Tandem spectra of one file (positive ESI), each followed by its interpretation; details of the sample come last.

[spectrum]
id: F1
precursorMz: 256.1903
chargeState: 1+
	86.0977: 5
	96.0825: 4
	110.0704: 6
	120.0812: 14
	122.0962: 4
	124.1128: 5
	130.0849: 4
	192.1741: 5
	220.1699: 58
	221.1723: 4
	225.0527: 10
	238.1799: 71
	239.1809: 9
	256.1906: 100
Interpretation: C14H26NO3+; most likely C14H25NO3 as [M+H]+. No structure assigned. RT = 2.8 min

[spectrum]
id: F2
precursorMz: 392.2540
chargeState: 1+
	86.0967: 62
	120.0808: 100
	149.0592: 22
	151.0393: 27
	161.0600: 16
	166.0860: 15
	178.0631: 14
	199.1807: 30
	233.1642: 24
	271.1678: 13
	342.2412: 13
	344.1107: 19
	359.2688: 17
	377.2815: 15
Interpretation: Main product ions: 120.0808 C8H10N+, 86.0967 C5H12N+. C21H34N3O4+; most likely C21H33N3O4 as [M+H]+. No structure assigned. RT = 3.9 min

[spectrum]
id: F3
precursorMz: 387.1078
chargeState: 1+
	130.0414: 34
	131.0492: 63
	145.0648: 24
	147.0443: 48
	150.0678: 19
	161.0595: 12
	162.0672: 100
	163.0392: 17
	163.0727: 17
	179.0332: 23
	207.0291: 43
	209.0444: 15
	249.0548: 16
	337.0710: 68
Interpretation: Putatively Cleomiscosin A (C20H18O8, [M+H]+): COc1cc(C2Oc3c(OC)cc4ccc(=O)oc4c3OC2CO)ccc1O. RT = 4.3 min

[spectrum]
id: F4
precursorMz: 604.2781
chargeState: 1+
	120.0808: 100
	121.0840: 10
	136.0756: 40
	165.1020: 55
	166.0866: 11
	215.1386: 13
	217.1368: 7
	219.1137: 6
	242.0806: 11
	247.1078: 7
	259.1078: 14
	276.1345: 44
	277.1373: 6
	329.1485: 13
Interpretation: Assigned ions: 165.1020 C9H13N2O+, 120.0808 C8H10N+. C32H38N5O7+; most likely C32H37N5O7 as [M+H]+. No structure assigned. RT = 3.7 min.
Ranked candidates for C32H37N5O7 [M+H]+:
NC(=O)CCC(NC(=O)C(N)Cc1ccccc1)C(=O)NC(Cc1ccc(O)cc1)C(=O)NC(Cc1ccccc1)C(=O)O (in silico), p=0.20
not listed, p=0.80

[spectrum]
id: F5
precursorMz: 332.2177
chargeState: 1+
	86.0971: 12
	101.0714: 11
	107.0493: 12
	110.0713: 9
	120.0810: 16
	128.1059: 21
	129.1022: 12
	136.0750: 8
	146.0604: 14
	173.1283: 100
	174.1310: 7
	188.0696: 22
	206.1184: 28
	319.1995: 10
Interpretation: C15H30N3O5+; most likely C15H29N3O5 as [M+H]+. No structure assigned. RT = 2.8 min.
Ranked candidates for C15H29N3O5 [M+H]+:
Thr-Val-Leu, CC(C)CC(NC(=O)C(NC(=O)C(N)C(C)O)C(C)C)C(=O)O, p=0.12
Thr-Val-Ile, CCC(C)C(NC(=O)C(NC(=O)C(N)C(C)O)C(C)C)C(=O)O, p=0.07
not listed, p=0.81

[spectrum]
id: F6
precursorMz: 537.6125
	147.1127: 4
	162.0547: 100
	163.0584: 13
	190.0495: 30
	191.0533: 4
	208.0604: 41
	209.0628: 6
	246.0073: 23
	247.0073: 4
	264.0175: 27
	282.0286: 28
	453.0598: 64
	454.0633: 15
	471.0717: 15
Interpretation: No annotation. RT = 2.4 min

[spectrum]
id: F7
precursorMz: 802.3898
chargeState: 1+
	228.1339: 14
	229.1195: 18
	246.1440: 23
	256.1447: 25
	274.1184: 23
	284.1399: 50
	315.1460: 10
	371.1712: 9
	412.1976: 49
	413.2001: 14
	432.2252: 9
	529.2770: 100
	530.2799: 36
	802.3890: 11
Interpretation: C40H52N9O9+; most likely C40H51N9O9 as [M+H]+. No structure assigned. Class: Carboxylic acids and derivatives. RT = 4.2 min.
Ranked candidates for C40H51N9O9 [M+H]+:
CC(C)C(NC(=O)C(CCC(N)=O)NC(=O)C(Cc1c[nH]c2ccccc12)NC(=O)C1CCCN1C(=O)C(Cc1c[nH]c2ccccc12)NC(=O)C(N)CO)C(=O)O (in silico), p=0.18
not listed, p=0.82

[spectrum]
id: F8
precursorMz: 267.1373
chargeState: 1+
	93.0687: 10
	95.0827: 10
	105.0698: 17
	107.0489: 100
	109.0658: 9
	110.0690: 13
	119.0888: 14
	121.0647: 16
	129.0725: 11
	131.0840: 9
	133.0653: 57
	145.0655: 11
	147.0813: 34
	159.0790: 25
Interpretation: The ion is C18H19O2+. RT = 4.1 min

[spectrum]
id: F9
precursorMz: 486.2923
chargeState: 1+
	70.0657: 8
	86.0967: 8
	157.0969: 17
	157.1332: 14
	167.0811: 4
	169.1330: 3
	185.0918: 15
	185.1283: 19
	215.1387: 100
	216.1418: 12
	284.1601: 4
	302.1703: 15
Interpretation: C22H40N5O7+; most likely C22H39N5O7 as [M+H]+. No structure assigned. Class: Polypeptides. RT = 3.0 min.
Ranked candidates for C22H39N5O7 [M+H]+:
CC(C)CC(N)C(=O)NC(C)C(=O)NC(CO)C(=O)N1CCCC1C(=O)NC(C(=O)O)C(C)C (in silico), p=0.09
CC(C)CC(NC(=O)C(C)N)C(=O)NC(CO)C(=O)N1CCCC1C(=O)NC(C(=O)O)C(C)C (in silico), p=0.03
not listed, p=0.88

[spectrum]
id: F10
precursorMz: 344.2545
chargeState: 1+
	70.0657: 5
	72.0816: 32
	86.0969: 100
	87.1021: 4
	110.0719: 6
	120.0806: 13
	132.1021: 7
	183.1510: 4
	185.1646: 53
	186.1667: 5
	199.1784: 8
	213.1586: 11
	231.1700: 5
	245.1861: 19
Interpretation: Peaks explained: 245.1861 C12H25N2O3+, 185.1646 C10H21N2O+, 132.1021 C6H14NO2+, 120.0806 C8H10N+, 86.0969 C5H12N+, 72.0816 C4H10N+. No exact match. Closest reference: H-Leu-Ile-OH, CCC(C)C(NC(=O)C(N)CC(C)C)C(=O)O ([M+H]+ 245.1860), shifted by +99.0684 (+C5H9NO). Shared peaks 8, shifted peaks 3. That gives C17H33N3O4 ([M+H]+). Treat the relationship as a lead only. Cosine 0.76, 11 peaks. RT = 3.4 min

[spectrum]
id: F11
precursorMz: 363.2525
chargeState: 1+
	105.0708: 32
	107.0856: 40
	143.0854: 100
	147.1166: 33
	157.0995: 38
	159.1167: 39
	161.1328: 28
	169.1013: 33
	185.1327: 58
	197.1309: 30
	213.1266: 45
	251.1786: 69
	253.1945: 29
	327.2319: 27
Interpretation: The ion is C22H35O4+. RT = 4.6 min.
Ranked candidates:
Bisnorcholic acid, CC(C(=O)O)C1CCC2C3C(O)CC4CC(O)CCC4(C)C3CC(O)C12C as [M+H-H2O]+, p=0.07
CC1C(=O)OC2CC3C4CCC5CC(O)CCC5(C)C4CC(O)C3(C)C21 as [M+H]+, p=0.06
Dinoravicholic acid, CC(C(=O)O)C1C(O)CC2C3C(O)CC4CC(O)CCC4(C)C3CCC21C as [M+H-H2O]+, p=0.06
not listed, p=0.81

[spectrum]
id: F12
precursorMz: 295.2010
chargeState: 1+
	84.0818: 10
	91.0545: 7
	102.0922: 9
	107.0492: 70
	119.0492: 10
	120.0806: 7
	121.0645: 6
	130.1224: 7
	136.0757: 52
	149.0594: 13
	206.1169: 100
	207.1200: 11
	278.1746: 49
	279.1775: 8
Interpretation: Peaks explained: 278.1746 C16H24NO3+, 206.1169 C12H16NO2+, 136.0757 C8H10NO+, 107.0492 C7H7O+. The ion is C16H27N2O3+. RT = 2.6 min

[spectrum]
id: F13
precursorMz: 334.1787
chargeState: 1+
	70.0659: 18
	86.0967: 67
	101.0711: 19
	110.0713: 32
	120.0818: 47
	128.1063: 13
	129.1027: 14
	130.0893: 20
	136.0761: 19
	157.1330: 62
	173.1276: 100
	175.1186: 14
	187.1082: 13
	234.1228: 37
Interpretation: Fragments: 234.1228 C12H16N3O2+, 173.1276 C8H17N2O2+, 157.1330 C8H17N2O+, 120.0818 C8H10N+, 110.0713 C5H8N3+, 86.0967 C5H12N+. C14H28N3O4S+; most likely C14H27N3O4S as [M+H]+. No structure assigned. RT = 2.7 min

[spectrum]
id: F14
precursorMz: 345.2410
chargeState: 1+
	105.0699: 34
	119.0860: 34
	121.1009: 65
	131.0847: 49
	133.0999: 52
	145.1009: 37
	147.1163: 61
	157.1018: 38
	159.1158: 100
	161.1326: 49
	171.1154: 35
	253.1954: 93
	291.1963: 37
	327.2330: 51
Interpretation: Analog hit: 1beta,3alpha,7alpha-Trihydroxy-5beta-cholan-24-oic Acid | CC(CCC(=O)O)C1CCC2C3C(O)CC4CC(O)CC(O)C4(C)C3CCC12C | [M+H-2H2O]+ | delta -28.0313 | -C2H4. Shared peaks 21, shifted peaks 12. Ion formula C22H33O3+. The formula is firmer than the structure. RT = 4.5 min

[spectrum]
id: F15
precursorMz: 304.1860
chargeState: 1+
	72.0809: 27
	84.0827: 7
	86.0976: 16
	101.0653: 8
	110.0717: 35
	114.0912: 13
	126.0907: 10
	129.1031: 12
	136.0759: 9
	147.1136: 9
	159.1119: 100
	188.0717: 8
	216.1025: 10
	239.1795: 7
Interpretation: Assigned ions: 159.1119 C7H15N2O2+, 110.0717 C5H8N3+. C13H26N3O5+; most likely C13H25N3O5 as [M+H]+. No structure assigned. RT = 1.4 min.
Ranked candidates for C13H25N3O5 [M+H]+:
Ser-Val-Val, CC(C)C(NC(=O)C(NC(=O)C(N)CO)C(C)C)C(=O)O, p=0.38
not listed, p=0.62

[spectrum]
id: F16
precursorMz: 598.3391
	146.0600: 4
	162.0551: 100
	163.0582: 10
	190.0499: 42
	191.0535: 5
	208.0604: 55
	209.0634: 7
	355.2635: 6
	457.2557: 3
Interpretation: Not annotated. RT = 5.6 min

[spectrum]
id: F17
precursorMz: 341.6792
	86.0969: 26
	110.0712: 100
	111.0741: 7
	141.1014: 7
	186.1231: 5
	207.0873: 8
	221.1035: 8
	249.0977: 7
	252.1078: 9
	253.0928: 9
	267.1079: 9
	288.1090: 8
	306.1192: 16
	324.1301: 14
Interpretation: Unassigned. RT = 2.7 min

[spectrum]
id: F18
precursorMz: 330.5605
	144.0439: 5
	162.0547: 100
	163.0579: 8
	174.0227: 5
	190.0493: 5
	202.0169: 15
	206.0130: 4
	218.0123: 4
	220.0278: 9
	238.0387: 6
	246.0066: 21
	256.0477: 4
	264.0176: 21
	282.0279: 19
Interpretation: Unknown. RT = 2.4 min

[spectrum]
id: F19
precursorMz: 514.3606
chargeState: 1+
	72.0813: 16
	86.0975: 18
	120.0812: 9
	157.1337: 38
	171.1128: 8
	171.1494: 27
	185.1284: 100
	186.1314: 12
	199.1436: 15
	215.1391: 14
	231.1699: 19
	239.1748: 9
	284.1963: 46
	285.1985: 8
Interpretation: C25H48N5O6+; most likely C25H47N5O6 as [M+H]+. No structure assigned. RT = 3.9 min

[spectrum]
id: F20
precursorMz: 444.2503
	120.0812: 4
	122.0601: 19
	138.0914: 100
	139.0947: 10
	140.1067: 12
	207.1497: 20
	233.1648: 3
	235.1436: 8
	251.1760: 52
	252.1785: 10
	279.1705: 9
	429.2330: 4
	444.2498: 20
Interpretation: Not annotated. RT = 5.1 min

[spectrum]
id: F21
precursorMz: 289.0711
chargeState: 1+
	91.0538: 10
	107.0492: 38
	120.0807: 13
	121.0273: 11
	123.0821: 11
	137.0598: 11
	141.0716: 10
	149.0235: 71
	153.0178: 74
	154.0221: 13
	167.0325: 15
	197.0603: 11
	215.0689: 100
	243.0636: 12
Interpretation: Formula C15H12O6, ion [M+H]+. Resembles Dihydrokaempferol (O=C1c2c(O)cc(O)cc2OC(c2ccc(O)cc2)C1O) but not peak for peak; possibly an isomer. RT = 3.8 min

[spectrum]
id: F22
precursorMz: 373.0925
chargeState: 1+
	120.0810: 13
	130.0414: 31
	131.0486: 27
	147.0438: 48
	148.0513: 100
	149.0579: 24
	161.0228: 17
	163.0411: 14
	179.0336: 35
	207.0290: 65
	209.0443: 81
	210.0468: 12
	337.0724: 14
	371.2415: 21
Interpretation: Assigned ions: 209.0443 C10H9O5+, 207.0290 C10H7O5+, 147.0438 C9H7O2+. Best formula C19H16O8 as [M+H]+; not identified further. RT = 4.0 min

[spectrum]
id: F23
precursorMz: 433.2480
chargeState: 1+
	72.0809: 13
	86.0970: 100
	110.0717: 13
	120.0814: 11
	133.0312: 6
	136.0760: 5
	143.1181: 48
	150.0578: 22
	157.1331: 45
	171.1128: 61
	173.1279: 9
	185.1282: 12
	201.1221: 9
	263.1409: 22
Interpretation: C19H37N4O5S+; most likely C19H36N4O5S as [M+H]+. No structure assigned. Class: Polypeptides. RT = 3.2 min

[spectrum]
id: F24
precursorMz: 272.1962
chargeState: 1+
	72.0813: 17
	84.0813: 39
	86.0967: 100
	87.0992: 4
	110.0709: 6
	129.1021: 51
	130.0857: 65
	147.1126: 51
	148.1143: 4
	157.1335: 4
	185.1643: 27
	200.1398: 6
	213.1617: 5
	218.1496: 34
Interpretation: Peaks explained: 147.1126 C6H15N2O2+, 130.0857 C6H12NO2+, 129.1021 C6H13N2O+, 86.0967 C5H12N+. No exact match. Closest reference: isoleucyl-lysine, CCC(C)C(N)C(=O)NC(CCCCN)C(=O)O ([M+H]+ 260.1969), shifted by +12.0000 (+C). 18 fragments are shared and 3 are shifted. So [M+H]+ of C13H25N3O3. The formula is firmer than the structure. RT = 2.8 min

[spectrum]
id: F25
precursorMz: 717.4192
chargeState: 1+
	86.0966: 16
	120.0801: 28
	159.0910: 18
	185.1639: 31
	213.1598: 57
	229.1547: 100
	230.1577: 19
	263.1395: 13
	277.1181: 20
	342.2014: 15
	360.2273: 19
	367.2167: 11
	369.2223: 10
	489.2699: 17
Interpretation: Fragment formulas: 229.1547 C11H21N2O3+, 213.1598 C11H21N2O2+, 185.1639 C10H21N2O+, 159.0910 C10H11N2+, 120.0801 C8H10N+, 86.0966 C5H12N+. C36H57N6O9+; most likely C36H56N6O9 as [M+H]+. No structure assigned. RT = 4.2 min

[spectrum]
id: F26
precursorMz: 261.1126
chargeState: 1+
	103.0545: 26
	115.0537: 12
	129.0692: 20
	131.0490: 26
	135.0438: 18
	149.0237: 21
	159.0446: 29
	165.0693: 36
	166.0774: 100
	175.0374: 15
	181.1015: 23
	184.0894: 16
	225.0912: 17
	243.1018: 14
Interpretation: The ion is C15H17O4+. RT = 3.9 min

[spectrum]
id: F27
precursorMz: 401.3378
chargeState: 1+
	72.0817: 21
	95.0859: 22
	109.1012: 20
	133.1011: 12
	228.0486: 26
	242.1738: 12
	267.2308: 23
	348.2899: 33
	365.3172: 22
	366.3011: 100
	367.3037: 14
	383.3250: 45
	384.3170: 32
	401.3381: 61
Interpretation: Peaks explained: 383.3250 C22H43N2O3+, 366.3011 C22H40NO3+, 348.2899 C22H38NO2+. C22H45N2O4+; most likely C22H44N2O4 as [M+H]+. No structure assigned. RT = 4.6 min

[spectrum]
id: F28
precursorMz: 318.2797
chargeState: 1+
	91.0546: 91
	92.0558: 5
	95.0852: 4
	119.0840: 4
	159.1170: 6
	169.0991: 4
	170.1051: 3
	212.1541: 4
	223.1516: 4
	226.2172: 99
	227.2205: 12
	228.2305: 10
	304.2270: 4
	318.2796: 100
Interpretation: Main product ions: 228.2305 C14H30NO+, 226.2172 C14H28NO+, 91.0546 C7H7+. C21H36NO+; most likely C21H36NO as [M]+. No structure assigned. RT = 4.9 min.
Ranked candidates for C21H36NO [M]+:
CC(=O)CCCCCCCCCC[N+](C)(C)Cc1ccccc1 (in silico), p=0.20
benzyl-dodecanoyl-dimethylazanium, CCCCCCCCCCCC(=O)[N+](C)(C)Cc1ccccc1, p=0.03
not listed, p=0.77

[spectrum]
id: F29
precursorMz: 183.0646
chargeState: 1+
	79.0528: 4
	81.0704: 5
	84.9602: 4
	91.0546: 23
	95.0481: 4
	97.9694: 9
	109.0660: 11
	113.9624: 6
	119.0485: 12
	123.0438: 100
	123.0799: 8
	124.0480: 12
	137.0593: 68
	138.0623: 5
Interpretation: Fragments: 137.0593 C8H9O2+, 123.0438 C7H7O2+, 119.0485 C8H7O+, 109.0660 C7H9O+, 91.0546 C7H7+, 81.0704 C6H9+. C9H11O4+; most likely C9H10O4 as [M+H]+. No structure assigned. RT = 1.7 min.
Ranked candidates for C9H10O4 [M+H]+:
3,5-Dihydroxyphenylpropionoic acid, O=C(O)CCc1cc(O)cc(O)c1, p=0.29
O=C(O)CCC1=CC(=O)C(O)C=C1 (in silico), p=0.03
Hydroxyphenyllactic acid, O=C(O)C(O)Cc1ccc(O)cc1, p=0.03
not listed, p=0.65

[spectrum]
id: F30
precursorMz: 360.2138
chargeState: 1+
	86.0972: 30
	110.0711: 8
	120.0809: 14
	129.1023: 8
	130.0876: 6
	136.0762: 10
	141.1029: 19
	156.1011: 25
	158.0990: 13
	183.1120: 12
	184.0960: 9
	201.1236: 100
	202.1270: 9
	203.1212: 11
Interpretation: Assigned ions: 201.1236 C9H17N2O3+, 86.0972 C5H12N+. C16H30N3O6+; most likely C16H29N3O6 as [M+H]+. No structure assigned. RT = 3.3 min

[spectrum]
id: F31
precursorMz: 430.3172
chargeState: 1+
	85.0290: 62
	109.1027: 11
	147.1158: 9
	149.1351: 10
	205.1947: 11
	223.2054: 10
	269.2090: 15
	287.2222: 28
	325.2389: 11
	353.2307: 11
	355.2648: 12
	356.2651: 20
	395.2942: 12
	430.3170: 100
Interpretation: Fragments: 325.2389 C19H33O4+, 287.2222 C16H31O4+, 269.2090 C16H29O3+, 85.0290 C4H5O2+. [M+H]+ of CAR 16:1;O2, C23H43NO6 (rule-based lipid annotation). RT = 5.3 min

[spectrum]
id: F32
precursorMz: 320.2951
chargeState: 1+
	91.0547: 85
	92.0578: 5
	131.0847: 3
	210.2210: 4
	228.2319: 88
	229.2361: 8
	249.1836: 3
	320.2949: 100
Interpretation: Fragment formulas: 228.2319 C14H30NO+, 91.0547 C7H7+. C21H38NO+; most likely C21H38NO as [M]+. No structure assigned. RT = 4.8 min.
Ranked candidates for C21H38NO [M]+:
benzyl-(12-hydroxydodecyl)-dimethylazanium, C[N+](C)(CCCCCCCCCCCCO)Cc1ccccc1, p=0.48
benzyl-(2-hydroxydodecyl)-dimethylazanium, CCCCCCCCCCC(O)C[N+](C)(C)Cc1ccccc1, p=0.12
benzyl-(11-hydroxydodecyl)-dimethylazanium, CC(O)CCCCCCCCCC[N+](C)(C)Cc1ccccc1, p=0.10
not listed, p=0.30

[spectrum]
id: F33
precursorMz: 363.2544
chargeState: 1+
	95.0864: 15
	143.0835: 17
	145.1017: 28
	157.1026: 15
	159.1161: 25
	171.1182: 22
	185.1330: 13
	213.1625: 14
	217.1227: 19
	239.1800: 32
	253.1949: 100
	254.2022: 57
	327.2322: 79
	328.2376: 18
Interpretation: Main product ions: 327.2322 C22H31O2+, 253.1949 C19H25+, 159.1161 C12H15+, 145.1017 C11H13+. The ion is C22H35O4+. Class: Steroids and steroid derivatives. RT = 4.9 min

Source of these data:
Species: Mus musculus
MS platform: maXis
Preparation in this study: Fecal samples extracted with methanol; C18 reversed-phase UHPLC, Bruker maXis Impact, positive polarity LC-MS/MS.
Sample: method: C18 RP-UHPLC, positive mode, maXis Impact; extract: methanol; material: feces
Dataset: SEED Mouse Fecal
